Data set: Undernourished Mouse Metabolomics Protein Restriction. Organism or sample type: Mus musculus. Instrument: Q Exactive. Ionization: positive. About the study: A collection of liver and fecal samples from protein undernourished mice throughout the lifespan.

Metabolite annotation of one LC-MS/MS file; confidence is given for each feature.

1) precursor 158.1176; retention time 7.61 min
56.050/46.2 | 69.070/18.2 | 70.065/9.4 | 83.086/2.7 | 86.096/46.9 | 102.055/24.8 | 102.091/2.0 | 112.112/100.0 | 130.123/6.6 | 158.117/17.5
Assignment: C8H16NO2+; most likely C8H15NO2 as [M+H]+. No structure assigned. Likely class: Carboxylic acids and derivatives. Estimated probability 0.87.
Fragment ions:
- 56.050 C3H6N+ (loss of C5H10O2)
- 69.070 C5H9+ (loss of C3H7NO2)
- 70.065 C4H8N+ (loss of C4H8O2)
- 86.096 C5H12N+ (loss of C3H4O2)
- 102.055 C4H8NO2+ (loss of C4H8)
- 112.112 C7H14N+ (loss of CH2O2)
- 130.123 C7H16NO+ (loss of CO)
- 158.117 precursor
Chance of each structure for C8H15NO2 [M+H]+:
- 2-(ethenylamino)-4-methylpentanoic acid, C=CNC(CC(C)C)C(=O)O, p=0.13
- 2-methyl-4-(2-methylpropyl)-1,3-oxazolidin-5-one, CC(C)CC1NC(C)OC1=O, p=0.04
- none of these, p=0.83

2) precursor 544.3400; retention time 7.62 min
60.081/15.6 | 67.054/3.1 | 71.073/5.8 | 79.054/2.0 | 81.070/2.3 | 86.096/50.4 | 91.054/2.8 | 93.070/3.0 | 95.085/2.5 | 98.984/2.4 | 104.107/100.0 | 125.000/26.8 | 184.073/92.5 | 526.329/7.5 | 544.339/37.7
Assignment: Fragments are those of a lysophosphatidylcholine. Mass fits LPC 20:4, C28H50NO7P, as [M+H]+.
Fragment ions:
- 60.081 C3H10N+
- 86.096 C5H12N+
- 104.107 C5H14NO+
- 125.000 C2H6O4P+
- 184.073 C5H15NO4P+
- 526.329 C28H49NO6P+ (loss of H2O)
- 544.339 precursor

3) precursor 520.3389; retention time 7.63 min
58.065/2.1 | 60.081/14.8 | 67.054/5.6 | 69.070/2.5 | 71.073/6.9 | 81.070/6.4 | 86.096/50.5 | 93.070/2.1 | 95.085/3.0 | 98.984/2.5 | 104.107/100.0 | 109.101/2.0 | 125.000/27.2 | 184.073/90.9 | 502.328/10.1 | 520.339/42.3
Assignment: [M+H]+ of LPC 18:2, C26H50NO7P (rule-based lipid annotation).
Fragment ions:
- 60.081 C3H10N+
- 67.054 C5H7+
- 81.070 C6H9+
- 86.096 C5H12N+
- 104.107 C5H14NO+
- 125.000 C2H6O4P+
- 184.073 C5H15NO4P+
- 502.328 C26H49NO6P+ (loss of H2O)
- 520.339 precursor

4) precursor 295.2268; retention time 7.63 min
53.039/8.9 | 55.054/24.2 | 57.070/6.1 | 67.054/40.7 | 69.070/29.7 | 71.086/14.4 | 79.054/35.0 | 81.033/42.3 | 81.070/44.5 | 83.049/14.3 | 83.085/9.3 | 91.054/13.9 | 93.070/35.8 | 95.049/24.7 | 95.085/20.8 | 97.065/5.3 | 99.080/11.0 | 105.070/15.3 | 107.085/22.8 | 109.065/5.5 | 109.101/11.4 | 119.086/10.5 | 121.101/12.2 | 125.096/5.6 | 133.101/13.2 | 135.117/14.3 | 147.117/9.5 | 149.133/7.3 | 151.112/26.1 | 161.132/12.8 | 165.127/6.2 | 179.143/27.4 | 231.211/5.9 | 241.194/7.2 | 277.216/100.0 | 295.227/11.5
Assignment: Ion formula C18H31O3+; adduct and structure open. Estimated probability 1.00.
Fragment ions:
- 53.039 C4H5+
- 55.054 C4H7+
- 57.070 C4H9+
- 67.054 C5H7+
- 69.070 C5H9+
- 71.086 C5H11+
- 79.054 C6H7+
- 81.033 C5H5O+
- 81.070 C6H9+
- 83.049 C5H7O+
- 83.085 C6H11+
- 91.054 C7H7+
- 93.070 C7H9+
- 95.049 C6H7O+
- 95.085 C7H11+
- 97.065 C6H9O+ (loss of C12H22O2)
- 99.080 C6H11O+ (loss of C12H20O2)
- 105.070 C8H9+ (loss of C10H22O3)
- 107.085 C8H11+ (loss of C10H20O3)
- 109.065 C7H9O+ (loss of C11H22O2)
- 109.101 C8H13+ (loss of C10H18O3)
- 119.086 C9H11+ (loss of C9H20O3)
- 121.101 C9H13+ (loss of C9H18O3)
- 125.096 C8H13O+ (loss of C10H18O2)
- 133.101 C10H13+ (loss of C8H18O3)
- 135.117 C10H15+ (loss of C8H16O3)
- 147.117 C11H15+ (loss of C7H16O3)
- 149.133 C11H17+ (loss of C7H14O3)
- 151.112 C10H15O+ (loss of C8H16O2)
- 161.132 C12H17+ (loss of C6H14O3)
- 165.127 C11H17O+ (loss of C7H14O2)
- 179.143 C12H19O+ (loss of C6H12O2)
- 231.211 C17H27+ (loss of CH2O2 + H2O)
- 241.194 C18H25+ (loss of 3 H2O)
- 277.216 C18H29O2+ (loss of H2O)
- 295.227 precursor

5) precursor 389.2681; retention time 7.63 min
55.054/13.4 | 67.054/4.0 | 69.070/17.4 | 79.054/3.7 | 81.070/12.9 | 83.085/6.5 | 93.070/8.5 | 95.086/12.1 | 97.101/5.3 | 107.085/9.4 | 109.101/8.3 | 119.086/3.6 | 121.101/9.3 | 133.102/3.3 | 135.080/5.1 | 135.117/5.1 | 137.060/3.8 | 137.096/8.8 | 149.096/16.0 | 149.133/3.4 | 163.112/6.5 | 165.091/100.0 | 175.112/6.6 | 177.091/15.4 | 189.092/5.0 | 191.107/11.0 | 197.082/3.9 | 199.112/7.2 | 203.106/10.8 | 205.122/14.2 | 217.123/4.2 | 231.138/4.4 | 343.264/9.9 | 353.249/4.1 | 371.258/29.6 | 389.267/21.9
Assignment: C24H37O4+; most likely C24H36O4 as [M+H]+. No structure assigned. Estimated probability 0.89.
Fragment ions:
- 55.054 C4H7+
- 67.054 C5H7+
- 69.070 C5H9+
- 81.070 C6H9+
- 83.085 C6H11+
- 93.070 C7H9+
- 95.086 C7H11+
- 97.101 C7H13+
- 107.085 C8H11+
- 109.101 C8H13+
- 121.101 C9H13+
- 135.080 C9H11O+
- 135.117 C10H15+
- 137.096 C9H13O+
- 149.096 C10H13O+
- 163.112 C11H15O+
- 165.091 C10H13O2+
- 175.112 C12H15O+
- 177.091 C11H13O2+
- 189.092 C12H13O2+
- 191.107 C12H15O2+ (loss of C12H22O2)
- 199.112 C14H15O+ (loss of C10H22O3)
- 203.106 C13H15O2+ (loss of C11H22O2)
- 205.122 C13H17O2+ (loss of C11H20O2)
- 217.123 C14H17O2+ (loss of C10H20O2)
- 231.138 C15H19O2+ (loss of C9H18O2)
- 343.264 C23H35O2+ (loss of CH2O2)
- 371.258 C24H35O3+ (loss of H2O)
- 389.267 precursor
Chance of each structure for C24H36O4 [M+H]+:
- CC(=CCCC(C)CCCC1(C)CCc2c(C)c(O)c(C)c(C)c2O1)C(=O)O (in silico), p=0.15
- none of these, p=0.85

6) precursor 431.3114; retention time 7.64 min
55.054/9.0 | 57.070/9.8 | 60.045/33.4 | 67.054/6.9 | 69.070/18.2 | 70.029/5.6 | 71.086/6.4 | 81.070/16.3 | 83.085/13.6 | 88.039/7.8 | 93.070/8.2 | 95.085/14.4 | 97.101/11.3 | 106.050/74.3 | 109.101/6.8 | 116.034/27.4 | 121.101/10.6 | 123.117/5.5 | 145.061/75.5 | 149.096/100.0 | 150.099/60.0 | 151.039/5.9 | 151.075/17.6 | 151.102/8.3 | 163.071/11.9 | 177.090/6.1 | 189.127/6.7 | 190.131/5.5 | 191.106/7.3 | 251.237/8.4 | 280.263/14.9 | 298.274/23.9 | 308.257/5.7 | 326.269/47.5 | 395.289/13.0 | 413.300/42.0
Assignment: C22H43N2O6+; most likely C22H42N2O6 as [M+H]+. No structure assigned. Likely class: Carboxylic acids and derivatives. Estimated probability 1.00.
Fragment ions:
- 55.054 C4H7+
- 57.070 C4H9+
- 60.045 C2H6NO+
- 67.054 C5H7+
- 69.070 C5H9+
- 70.029 C3H4NO+
- 71.086 C5H11+
- 81.070 C6H9+
- 83.085 C6H11+
- 88.039 C3H6NO2+
- 93.070 C7H9+
- 95.085 C7H11+
- 97.101 C7H13+
- 106.050 C3H8NO3+
- 109.101 C8H13+
- 116.034 C4H6NO3+
- 121.101 C9H13+
- 123.117 C9H15+
- 145.061 C5H9N2O3+
- 149.096 C10H13O+
- 151.039 C8H7O3+
- 151.075 C9H11O2+
- 163.071 C5H11N2O4+
- 177.090 C11H13O2+
- 189.127 C13H17O+
- 191.106 C12H15O2+
- 251.237 C17H31O+ (loss of C5H12N2O5)
- 280.263 C18H34NO+ (loss of C4H9NO5)
- 298.274 C18H36NO2+ (loss of C4H7NO4)
- 308.257 C19H34NO2+ (loss of C3H9NO4)
- 326.269 C19H36NO3+ (loss of C3H7NO3)
- 395.289 C22H39N2O4+ (loss of 2 H2O)
- 413.300 C22H41N2O5+ (loss of H2O)
Chance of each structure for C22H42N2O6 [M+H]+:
- N-3-hydroxy-13-methyl-hexadecanoyl glycyl-serine, CC(C)CCCCCCCCCCCC(O)CC(=O)NCC(=O)NC(CO)C(=O)O, p=0.21
- CCCCCCCCCCCCCCC(O)CC(=O)NCC(=O)NC(CO)C(=O)O (in silico), p=0.05
- none of these, p=0.74

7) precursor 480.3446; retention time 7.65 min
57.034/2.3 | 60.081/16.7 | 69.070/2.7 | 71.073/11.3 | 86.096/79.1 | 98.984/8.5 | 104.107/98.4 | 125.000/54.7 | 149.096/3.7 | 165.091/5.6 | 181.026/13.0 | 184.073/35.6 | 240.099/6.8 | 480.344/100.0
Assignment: Ion formula C24H51NO6P+; adduct and structure open. Likely class: Glycerophospholipids. Estimated probability 1.00.
Fragment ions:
- 60.081 C3H10N+
- 86.096 C5H12N+
- 98.984 H4O4P+
- 104.107 C5H14NO+
- 125.000 C2H6O4P+
- 165.091 C10H13O2+
- 181.026 C5H10O5P+
- 184.073 C5H15NO4P+
- 240.099 C8H19NO5P+
- 480.344 precursor

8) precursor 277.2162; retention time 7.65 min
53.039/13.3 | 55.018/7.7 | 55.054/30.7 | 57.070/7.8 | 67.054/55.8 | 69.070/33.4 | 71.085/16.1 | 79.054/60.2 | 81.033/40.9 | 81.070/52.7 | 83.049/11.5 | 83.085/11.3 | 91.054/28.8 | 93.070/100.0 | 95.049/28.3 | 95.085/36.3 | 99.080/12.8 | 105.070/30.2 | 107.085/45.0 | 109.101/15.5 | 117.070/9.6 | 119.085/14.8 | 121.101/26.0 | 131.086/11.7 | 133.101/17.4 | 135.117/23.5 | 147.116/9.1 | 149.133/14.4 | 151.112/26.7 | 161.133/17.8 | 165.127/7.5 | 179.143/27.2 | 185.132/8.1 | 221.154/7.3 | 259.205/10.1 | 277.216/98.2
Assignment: Ion formula C18H29O2+; adduct and structure open. Estimated probability 1.00.
Fragment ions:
- 53.039 C4H5+
- 55.018 C3H3O+
- 55.054 C4H7+
- 57.070 C4H9+
- 67.054 C5H7+
- 69.070 C5H9+
- 71.085 C5H11+
- 79.054 C6H7+ (loss of C12H22O2)
- 81.033 C5H5O+ (loss of C13H24O)
- 81.070 C6H9+ (loss of C12H20O2)
- 83.049 C5H7O+ (loss of C13H22O)
- 83.085 C6H11+ (loss of C12H18O2)
- 91.054 C7H7+ (loss of C11H22O2)
- 93.070 C7H9+ (loss of C11H20O2)
- 95.049 C6H7O+ (loss of C12H22O)
- 95.085 C7H11+ (loss of C11H18O2)
- 99.080 C6H11O+ (loss of C12H18O)
- 105.070 C8H9+ (loss of C10H20O2)
- 107.085 C8H11+ (loss of C10H18O2)
- 109.101 C8H13+ (loss of C10H16O2)
- 117.070 C9H9+ (loss of C9H20O2)
- 119.085 C9H11+ (loss of C9H18O2)
- 121.101 C9H13+ (loss of C9H16O2)
- 131.086 C10H11+ (loss of C8H18O2)
- 133.101 C10H13+ (loss of C8H16O2)
- 135.117 C10H15+ (loss of C8H14O2)
- 147.116 C11H15+ (loss of C7H14O2)
- 149.133 C11H17+ (loss of C7H12O2)
- 151.112 C10H15O+ (loss of C8H14O)
- 161.133 C12H17+ (loss of C6H12O2)
- 165.127 C11H17O+ (loss of C7H12O)
- 179.143 C12H19O+ (loss of C6H10O)
- 221.154 C14H21O2+ (loss of C4H8)
- 259.205 C18H27O+ (loss of H2O)
- 277.216 precursor

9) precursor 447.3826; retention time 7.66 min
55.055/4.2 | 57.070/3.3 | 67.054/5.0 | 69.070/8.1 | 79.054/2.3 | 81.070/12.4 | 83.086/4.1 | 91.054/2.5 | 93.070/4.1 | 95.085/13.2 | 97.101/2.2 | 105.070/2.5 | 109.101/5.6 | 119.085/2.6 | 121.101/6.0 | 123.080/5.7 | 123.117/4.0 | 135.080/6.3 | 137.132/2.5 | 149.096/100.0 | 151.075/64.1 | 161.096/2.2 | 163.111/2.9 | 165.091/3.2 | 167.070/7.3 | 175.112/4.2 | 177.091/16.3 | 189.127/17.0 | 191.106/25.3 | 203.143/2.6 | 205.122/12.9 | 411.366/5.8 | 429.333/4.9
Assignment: Ion formula C29H51O3+; adduct and structure open. Estimated probability 0.90.
Fragment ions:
- 55.055 C4H7+
- 67.054 C5H7+
- 69.070 C5H9+
- 81.070 C6H9+
- 83.086 C6H11+
- 93.070 C7H9+
- 95.085 C7H11+
- 109.101 C8H13+
- 121.101 C9H13+
- 123.080 C8H11O+
- 123.117 C9H15+
- 135.080 C9H11O+
- 149.096 C10H13O+
- 151.075 C9H11O2+
- 167.070 C9H11O3+
- 175.112 C12H15O+
- 177.091 C11H13O2+
- 189.127 C13H17O+
- 191.106 C12H15O2+
- 205.122 C13H17O2+

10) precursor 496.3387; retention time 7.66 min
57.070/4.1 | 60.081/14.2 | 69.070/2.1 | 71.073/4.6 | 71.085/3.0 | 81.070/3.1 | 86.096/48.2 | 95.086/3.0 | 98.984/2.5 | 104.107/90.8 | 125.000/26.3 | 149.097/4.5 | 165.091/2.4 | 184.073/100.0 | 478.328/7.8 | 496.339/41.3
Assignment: lysophosphatidylcholine; LPC 16:0; C24H50NO7P; [M+H]+. The spectrum gives chain length, not branching or attachment site.
Fragment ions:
- 57.070 C4H9+
- 60.081 C3H10N+
- 86.096 C5H12N+
- 104.107 C5H14NO+
- 125.000 C2H6O4P+
- 149.097 C10H13O+
- 184.073 C5H15NO4P+
- 478.328 C24H49NO6P+ (loss of H2O)
- 496.339 precursor

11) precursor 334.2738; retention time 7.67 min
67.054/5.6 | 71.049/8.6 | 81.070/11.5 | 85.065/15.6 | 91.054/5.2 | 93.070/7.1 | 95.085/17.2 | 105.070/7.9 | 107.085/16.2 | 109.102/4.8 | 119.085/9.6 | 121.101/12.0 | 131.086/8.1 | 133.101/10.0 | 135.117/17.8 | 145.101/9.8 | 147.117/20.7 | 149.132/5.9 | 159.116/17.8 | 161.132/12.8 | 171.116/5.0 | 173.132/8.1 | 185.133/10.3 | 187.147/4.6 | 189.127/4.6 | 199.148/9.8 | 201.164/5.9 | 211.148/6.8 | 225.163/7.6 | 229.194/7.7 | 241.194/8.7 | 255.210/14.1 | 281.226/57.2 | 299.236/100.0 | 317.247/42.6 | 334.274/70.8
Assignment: Ion formula C21H36NO2+; adduct and structure open. Likely class: Steroids and steroid derivatives. Estimated probability 1.00.
Fragment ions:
- 67.054 C5H7+
- 71.049 C4H7O+
- 81.070 C6H9+
- 85.065 C5H9O+
- 91.054 C7H7+
- 93.070 C7H9+
- 95.085 C7H11+
- 105.070 C8H9+
- 107.085 C8H11+
- 109.102 C8H13+
- 119.085 C9H11+
- 121.101 C9H13+
- 131.086 C10H11+
- 133.101 C10H13+
- 135.117 C10H15+ (loss of C11H21NO2)
- 145.101 C11H13+ (loss of C10H23NO2)
- 147.117 C11H15+ (loss of C10H21NO2)
- 149.132 C11H17+ (loss of C10H19NO2)
- 159.116 C12H15+ (loss of C9H21NO2)
- 161.132 C12H17+ (loss of C9H19NO2)
- 171.116 C13H15+ (loss of C8H21NO2)
- 173.132 C13H17+ (loss of C8H19NO2)
- 187.147 C14H19+ (loss of C7H17NO2)
- 189.127 C13H17O+ (loss of C8H19NO)
- 201.164 C15H21+ (loss of C6H15NO2)
- 229.194 C17H25+ (loss of C4H11NO2)
- 255.210 C19H27+ (loss of C2H9NO2)
- 281.226 C21H29+ (loss of 2 H2O + NH3)
- 299.236 C21H31O+ (loss of H2O + NH3)
- 317.247 C21H33O2+ (loss of NH3)
- 334.274 precursor

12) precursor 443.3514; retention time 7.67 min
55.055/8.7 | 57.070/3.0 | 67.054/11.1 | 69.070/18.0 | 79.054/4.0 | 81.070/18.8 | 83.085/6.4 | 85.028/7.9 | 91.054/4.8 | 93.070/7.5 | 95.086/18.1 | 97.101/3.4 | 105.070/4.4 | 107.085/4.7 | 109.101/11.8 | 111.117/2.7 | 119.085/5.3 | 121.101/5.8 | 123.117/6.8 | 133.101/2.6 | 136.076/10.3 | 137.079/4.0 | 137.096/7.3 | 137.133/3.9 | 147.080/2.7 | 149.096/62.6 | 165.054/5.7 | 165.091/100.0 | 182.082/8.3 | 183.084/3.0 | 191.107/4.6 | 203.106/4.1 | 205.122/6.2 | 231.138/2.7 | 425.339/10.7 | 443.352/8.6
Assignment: Ion formula C29H47O3+; adduct and structure open. Likely class: Prenol lipids. Estimated probability 1.00.
Fragment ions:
- 55.055 C4H7+
- 67.054 C5H7+
- 69.070 C5H9+
- 81.070 C6H9+
- 83.085 C6H11+
- 85.028 C4H5O2+
- 91.054 C7H7+
- 93.070 C7H9+
- 95.086 C7H11+
- 105.070 C8H9+
- 107.085 C8H11+
- 109.101 C8H13+
- 119.085 C9H11+
- 121.101 C9H13+
- 123.117 C9H15+
- 137.096 C9H13O+
- 149.096 C10H13O+
- 165.054 C9H9O3+
- 165.091 C10H13O2+
- 191.107 C12H15O2+
- 203.106 C13H15O2+
- 205.122 C13H17O2+
- 425.339 C29H45O2+ (loss of H2O)
- 443.352 precursor

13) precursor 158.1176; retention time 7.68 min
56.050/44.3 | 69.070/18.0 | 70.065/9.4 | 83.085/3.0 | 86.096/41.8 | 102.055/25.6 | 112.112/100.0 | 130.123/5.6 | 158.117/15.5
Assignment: C8H16NO2+; most likely C8H15NO2 as [M+H]+. No structure assigned. Estimated probability 0.87.
Fragment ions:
- 56.050 C3H6N+ (loss of C5H10O2)
- 69.070 C5H9+ (loss of C3H7NO2)
- 70.065 C4H8N+ (loss of C4H8O2)
- 86.096 C5H12N+ (loss of C3H4O2)
- 102.055 C4H8NO2+ (loss of C4H8)
- 112.112 C7H14N+ (loss of CH2O2)
- 130.123 C7H16NO+ (loss of CO)
- 158.117 precursor
Chance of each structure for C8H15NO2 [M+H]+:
- 2-(ethenylamino)-4-methylpentanoic acid, C=CNC(CC(C)C)C(=O)O, p=0.13
- 2-methyl-4-(2-methylpropyl)-1,3-oxazolidin-5-one, CC(C)CC1NC(C)OC1=O, p=0.04
- none of these, p=0.83

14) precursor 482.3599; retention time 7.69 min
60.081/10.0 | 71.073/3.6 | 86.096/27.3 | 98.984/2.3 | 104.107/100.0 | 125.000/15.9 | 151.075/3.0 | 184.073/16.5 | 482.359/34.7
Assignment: Lipid LPC O-16:0 (C24H52NO6P, [M+H]+), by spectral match. (ether lysophosphatidylcholine).
Fragment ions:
- 60.081 C3H10N+
- 86.096 C5H12N+
- 104.107 C5H14NO+
- 125.000 C2H6O4P+
- 184.073 C5H15NO4P+
- 482.359 precursor

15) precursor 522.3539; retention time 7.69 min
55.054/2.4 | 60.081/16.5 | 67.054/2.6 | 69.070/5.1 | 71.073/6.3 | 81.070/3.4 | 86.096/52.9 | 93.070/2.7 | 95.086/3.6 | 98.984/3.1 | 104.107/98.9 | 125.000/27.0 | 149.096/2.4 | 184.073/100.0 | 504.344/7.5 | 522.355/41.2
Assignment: Fragments are those of a lysophosphatidylcholine. Mass fits LPC 18:1, C26H52NO7P, as [M+H]+.
Fragment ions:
- 60.081 C3H10N+
- 69.070 C5H9+
- 86.096 C5H12N+
- 104.107 C5H14NO+
- 125.000 C2H6O4P+
- 184.073 C5H15NO4P+
- 504.344 C26H51NO6P+ (loss of H2O)
- 522.355 precursor

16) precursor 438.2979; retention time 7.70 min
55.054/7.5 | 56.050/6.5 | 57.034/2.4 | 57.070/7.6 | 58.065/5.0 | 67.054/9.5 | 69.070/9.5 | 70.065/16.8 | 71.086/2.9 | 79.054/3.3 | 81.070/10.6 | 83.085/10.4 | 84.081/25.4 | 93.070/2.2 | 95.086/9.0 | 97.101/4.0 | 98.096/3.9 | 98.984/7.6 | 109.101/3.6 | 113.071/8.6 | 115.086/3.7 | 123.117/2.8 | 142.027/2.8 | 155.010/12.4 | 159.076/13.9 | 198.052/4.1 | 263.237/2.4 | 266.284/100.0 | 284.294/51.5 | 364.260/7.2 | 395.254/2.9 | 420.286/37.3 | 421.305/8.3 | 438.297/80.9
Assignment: C21H44NO6P, [M+H]+: LPE O-16:1 or an isomer (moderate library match). (ether lysophosphatidylethanolamine).
Fragment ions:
- 79.054 C6H7+
- 81.070 C6H9+
- 83.085 C6H11+
- 84.081 C5H10N+
- 95.086 C7H11+
- 97.101 C7H13+
- 98.096 C6H12N+
- 98.984 H4O4P+
- 142.027 C2H9NO4P+
- 155.010 C3H8O5P+
- 198.052 C5H13NO5P+
- 266.284 C18H36N+ (loss of C3H9O6P)
- 284.294 C18H38NO+ (loss of C3H7O5P)
- 364.260 C18H39NO4P+ (loss of C3H6O2)
- 420.286 C21H43NO5P+ (loss of H2O)
- 438.297 precursor

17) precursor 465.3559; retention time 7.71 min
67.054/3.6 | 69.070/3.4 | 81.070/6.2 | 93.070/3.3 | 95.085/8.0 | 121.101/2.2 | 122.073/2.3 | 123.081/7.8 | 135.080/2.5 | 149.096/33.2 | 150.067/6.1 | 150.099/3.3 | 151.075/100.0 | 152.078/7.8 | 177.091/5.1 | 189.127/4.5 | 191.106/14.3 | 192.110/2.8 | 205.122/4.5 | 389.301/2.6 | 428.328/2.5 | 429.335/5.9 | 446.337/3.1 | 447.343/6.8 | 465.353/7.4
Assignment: C28H49O5+; most likely C28H48O5 as [M+H]+. No structure assigned. Estimated probability 0.90.
Fragment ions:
- 81.070 C6H9+
- 95.085 C7H11+
- 123.081 C8H11O+
- 149.096 C10H13O+
- 151.075 C9H11O2+
- 177.091 C11H13O2+
- 189.127 C13H17O+
- 191.106 C12H15O2+
- 205.122 C13H17O2+
- 429.335 C28H45O3+ (loss of 2 H2O)
- 465.353 precursor
Chance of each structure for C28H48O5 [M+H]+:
- Cc1c(O)cc2c(c1C)OC(C)(CCCC(C)CCCC(C)(O)CCC(O)C(C)(C)O)CC2 (in silico), p=0.13
- Cc1cc(O)c(C)c(CCC(C)(O)CCCC(C)CCCC(C)CCCC(C)C(=O)O)c1O (in silico), p=0.03
- none of these, p=0.84

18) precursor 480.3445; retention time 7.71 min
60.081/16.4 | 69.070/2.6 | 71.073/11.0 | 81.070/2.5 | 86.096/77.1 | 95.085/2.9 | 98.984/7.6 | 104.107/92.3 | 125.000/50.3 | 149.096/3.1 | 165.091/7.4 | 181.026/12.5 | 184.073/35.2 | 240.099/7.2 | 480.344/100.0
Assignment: Ion formula C24H51NO6P+; adduct and structure open. Likely class: Glycerophospholipids. Estimated probability 1.00.
Fragment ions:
- 60.081 C3H10N+
- 86.096 C5H12N+
- 98.984 H4O4P+
- 104.107 C5H14NO+
- 125.000 C2H6O4P+
- 165.091 C10H13O2+
- 181.026 C5H10O5P+
- 184.073 C5H15NO4P+
- 240.099 C8H19NO5P+
- 480.344 precursor
